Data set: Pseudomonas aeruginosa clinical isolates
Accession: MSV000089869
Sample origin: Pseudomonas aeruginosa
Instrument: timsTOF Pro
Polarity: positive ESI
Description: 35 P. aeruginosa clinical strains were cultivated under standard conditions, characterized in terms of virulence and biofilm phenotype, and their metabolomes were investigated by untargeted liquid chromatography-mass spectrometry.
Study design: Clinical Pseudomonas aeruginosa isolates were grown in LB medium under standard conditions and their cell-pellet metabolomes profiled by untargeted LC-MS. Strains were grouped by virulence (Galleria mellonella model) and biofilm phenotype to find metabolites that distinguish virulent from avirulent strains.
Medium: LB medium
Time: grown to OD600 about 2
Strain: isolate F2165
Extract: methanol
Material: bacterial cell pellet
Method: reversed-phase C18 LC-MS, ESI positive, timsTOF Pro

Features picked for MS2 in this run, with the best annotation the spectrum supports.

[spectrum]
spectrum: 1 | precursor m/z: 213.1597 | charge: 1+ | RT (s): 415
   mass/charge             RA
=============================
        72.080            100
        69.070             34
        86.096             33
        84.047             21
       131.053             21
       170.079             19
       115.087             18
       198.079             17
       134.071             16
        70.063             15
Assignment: Composition C11H21N2O2+; not identified further. Class: Carboxylic acids and derivatives.
Annotated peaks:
- 69.070: C5H9+
- 72.080: C4H10N+
- 86.096: C5H12N+
- 115.087: C5H11N2O+ (C6H10O lost)

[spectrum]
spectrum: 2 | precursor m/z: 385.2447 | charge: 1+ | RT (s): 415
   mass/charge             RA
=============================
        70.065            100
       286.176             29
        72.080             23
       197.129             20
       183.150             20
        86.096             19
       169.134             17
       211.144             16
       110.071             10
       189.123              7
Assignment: Ion C18H33N4O5+, likely [M+H]+ of C18H32N4O5; structure open.
Annotated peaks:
- 70.065: C4H8N+
- 72.080: C4H10N+
- 86.096: C5H12N+
- 110.071: C5H8N3+
- 169.134: C9H17N2O+
- 183.150: C10H19N2O+
- 189.123: C8H17N2O3+
- 197.129: C10H17N2O2+
- 211.144: C11H19N2O2+
- 286.176: C13H24N3O4+ (C5H9NO lost)
Structure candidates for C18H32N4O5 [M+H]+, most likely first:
- 14% CC(C)CC(NC(=O)C1CCCN1C(=O)C(N)C(C)C)C(=O)NCC(=O)O (in silico)
- 5% CCC(C)C(NC(=O)C1CCCN1C(=O)C(N)C(C)C)C(=O)NCC(=O)O (in silico)
- 81% not listed

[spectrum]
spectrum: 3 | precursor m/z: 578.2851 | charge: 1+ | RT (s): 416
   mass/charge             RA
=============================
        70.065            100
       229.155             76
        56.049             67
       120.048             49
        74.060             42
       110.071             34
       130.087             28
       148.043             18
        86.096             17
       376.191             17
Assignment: Ion C24H44N5O9S+, likely [M+H]+ of C24H43N5O9S; structure open. Class: Polypeptides.
Annotated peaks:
- 56.049: C3H6N+
- 70.065: C4H8N+
- 74.060: C3H8NO+
- 86.096: C5H12N+
- 110.071: C5H8N3+
- 120.048: C4H10NOS+
- 130.087: C6H12NO2+
- 148.043: C5H10NO2S+
- 229.155: C11H21N2O3+
- 376.191: C16H30N3O5S+

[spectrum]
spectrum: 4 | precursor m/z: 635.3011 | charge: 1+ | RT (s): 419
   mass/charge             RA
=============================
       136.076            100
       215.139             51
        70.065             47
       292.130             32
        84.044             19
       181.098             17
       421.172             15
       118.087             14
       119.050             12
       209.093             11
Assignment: Ion C29H43N6O10+, likely [M+H]+ of C29H42N6O10; structure open. Class: Carboxylic acids and derivatives.
Annotated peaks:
- 70.065: C4H8N+
- 84.044: C4H6NO+
- 118.087: C5H12NO2+
- 119.050: C8H7O+
- 136.076: C8H10NO+
- 181.098: C9H13N2O2+
- 209.093: C10H13N2O3+
- 215.139: C10H19N2O3+
- 292.130: C14H18N3O4+
- 421.172: C19H25N4O7+
Structure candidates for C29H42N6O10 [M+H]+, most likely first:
- 23% CC(C)C(NC(=O)C1CCCN1C(=O)C(CCC(=O)O)NC(=O)C(CCC(N)=O)NC(=O)C(N)Cc1ccc(O)cc1)C(=O)O (in silico)
- 77% not listed

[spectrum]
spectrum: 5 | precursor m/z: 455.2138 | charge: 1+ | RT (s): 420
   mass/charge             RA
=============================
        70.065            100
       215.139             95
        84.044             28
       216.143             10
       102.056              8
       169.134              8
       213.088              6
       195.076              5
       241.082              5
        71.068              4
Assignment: Composition C20H31N4O8+; not identified further.
Annotated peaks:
- 70.065: C4H8N+
- 84.044: C4H6NO+
- 102.056: C4H8NO2+
- 169.134: C9H17N2O+
- 195.076: C9H11N2O3+
- 215.139: C10H19N2O3+
- 241.082: C10H13N2O5+

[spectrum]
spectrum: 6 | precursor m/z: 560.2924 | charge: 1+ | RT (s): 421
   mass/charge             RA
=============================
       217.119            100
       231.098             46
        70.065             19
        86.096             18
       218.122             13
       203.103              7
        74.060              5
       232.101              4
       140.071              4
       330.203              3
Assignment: Ion C24H42N5O10+, likely [M+H]+ of C24H41N5O10; structure open.
Annotated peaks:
- 70.065: C4H8N+
- 74.060: C3H8NO+
- 86.096: C5H12N+
- 203.103: C8H15N2O4+
- 217.119: C9H17N2O4+
- 231.098: C9H15N2O5+
Structure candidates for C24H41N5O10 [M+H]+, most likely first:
- 12% CCC(C)C(NC(=O)C(CCC(=O)O)NC(=O)C(N)C(C)O)C(=O)N1CCCC1C(=O)NC(C(=O)O)C(C)O (in silico)
- 7% CC(C)CC(NC(=O)C(CCC(=O)O)NC(=O)C(N)C(C)O)C(=O)N1CCCC1C(=O)NC(C(=O)O)C(C)O (in silico)
- 81% not listed

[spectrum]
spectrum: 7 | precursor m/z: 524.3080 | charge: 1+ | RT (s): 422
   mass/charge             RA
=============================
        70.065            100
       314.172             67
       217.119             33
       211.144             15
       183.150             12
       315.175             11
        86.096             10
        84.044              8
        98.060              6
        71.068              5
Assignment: Ion C25H42N5O7+, likely [M+H]+ of C25H41N5O7; structure open. Class: Polypeptides.
Annotated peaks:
- 70.065: C4H8N+
- 84.044: C4H6NO+
- 86.096: C5H12N+
- 98.060: C5H8NO+
- 183.150: C10H19N2O+
- 211.144: C11H19N2O2+
- 217.119: C9H17N2O4+
- 314.172: C14H24N3O5+
Structure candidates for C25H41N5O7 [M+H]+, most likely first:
- 13% CCC(C)C(NC(=O)C1CCCN1)C(=O)N1CCCC1C(=O)N1CCCC1C(=O)NC(C(=O)O)C(C)O (in silico)
- 87% not listed

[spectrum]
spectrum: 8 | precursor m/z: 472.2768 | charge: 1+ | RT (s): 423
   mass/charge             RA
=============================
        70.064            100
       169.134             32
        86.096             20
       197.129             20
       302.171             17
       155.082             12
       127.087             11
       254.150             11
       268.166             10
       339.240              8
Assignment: Ion C21H38N5O7+, likely [M+H]+ of C21H37N5O7; structure open. Class: Polypeptides.
Annotated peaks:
- 70.064: C4H8N+
- 86.096: C5H12N+
- 127.087: C6H11N2O+
- 155.082: C7H11N2O2+
- 169.134: C9H17N2O+
- 197.129: C10H17N2O2+
- 254.150: C12H20N3O3+
- 268.166: C13H22N3O3+
- 302.171: C13H24N3O5+
- 339.240: C17H31N4O3+
Structure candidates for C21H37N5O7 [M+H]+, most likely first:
- 7% CCC(C)C(N)C(=O)NCC(=O)N1CCCC1C(=O)NC(C(=O)NC(CO)C(=O)O)C(C)C (in silico)
- 4% CC(C)CC(N)C(=O)NCC(=O)N1CCCC1C(=O)NC(C(=O)NC(CO)C(=O)O)C(C)C (in silico)
- 89% not listed

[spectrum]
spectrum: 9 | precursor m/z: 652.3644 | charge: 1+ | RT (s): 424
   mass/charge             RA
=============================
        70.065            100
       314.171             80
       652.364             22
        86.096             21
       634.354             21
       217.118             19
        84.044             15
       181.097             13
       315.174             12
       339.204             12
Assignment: Ion C30H50N7O9+, likely [M+H]+ of C30H49N7O9; structure open.
Annotated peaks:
- 70.065: C4H8N+
- 84.044: C4H6NO+
- 86.096: C5H12N+
- 181.097: C9H13N2O2+
- 217.118: C9H17N2O4+
- 314.171: C14H24N3O5+
- 339.204: C16H27N4O4+
- 634.354: C30H48N7O8+ (H2O lost)
- 652.364: precursor

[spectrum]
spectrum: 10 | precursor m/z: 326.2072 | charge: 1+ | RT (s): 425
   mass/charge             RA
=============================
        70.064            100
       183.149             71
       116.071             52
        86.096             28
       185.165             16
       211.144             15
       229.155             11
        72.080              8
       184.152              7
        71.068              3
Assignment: Ion C16H28N3O4+, likely [M+H]+ of C16H27N3O4; structure open. Class: Carboxylic acids and derivatives.
Annotated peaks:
- 70.064: C4H8N+
- 72.080: C4H10N+
- 86.096: C5H12N+
- 116.071: C5H10NO2+
- 183.149: C10H19N2O+
- 185.165: C10H21N2O+
- 211.144: C11H19N2O2+
- 229.155: C11H21N2O3+ (C5H7NO lost)
Structure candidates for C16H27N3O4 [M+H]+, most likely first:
- 21% Pro-Leu-Pro, CC(C)CC(NC(=O)C1CCCN1)C(=O)N1CCCC1C(=O)O
- 18% Pro-Ile-Pro, CCC(C)C(NC(=O)C1CCCN1)C(=O)N1CCCC1C(=O)O
- 61% not listed

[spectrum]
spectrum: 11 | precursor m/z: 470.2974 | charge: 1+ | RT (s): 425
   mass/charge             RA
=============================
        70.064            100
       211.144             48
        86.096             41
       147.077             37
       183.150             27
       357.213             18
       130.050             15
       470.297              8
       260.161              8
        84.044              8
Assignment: Ion C22H40N5O6+, likely [M+H]+ of C22H39N5O6; structure open. Class: Polypeptides.
Annotated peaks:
- 70.064: C4H8N+
- 84.044: C4H6NO+
- 86.096: C5H12N+
- 130.050: C5H8NO3+
- 147.077: C5H11N2O3+
- 183.150: C10H19N2O+
- 211.144: C11H19N2O2+
- 260.161: C11H22N3O4+
- 357.213: C16H29N4O5+
- 470.297: precursor

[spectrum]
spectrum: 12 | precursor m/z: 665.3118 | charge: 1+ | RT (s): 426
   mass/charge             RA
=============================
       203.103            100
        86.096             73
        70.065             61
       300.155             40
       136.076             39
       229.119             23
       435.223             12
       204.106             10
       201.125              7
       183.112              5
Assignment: Ion C30H45N6O11+, likely [M+H]+ of C30H44N6O11; structure open.
Annotated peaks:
- 70.065: C4H8N+
- 86.096: C5H12N+
- 136.076: C8H10NO+
- 183.112: C9H15N2O2+
- 203.103: C8H15N2O4+
- 229.119: C10H17N2O4+
- 300.155: C13H22N3O5+
Structure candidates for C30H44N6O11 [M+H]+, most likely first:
- 14% CC(C)CC(N)C(=O)NC(CC(=O)O)C(=O)NC(C)C(=O)NC(Cc1ccc(O)cc1)C(=O)N1CCCC1C(=O)NC(CO)C(=O)O (in silico)
- 86% not listed
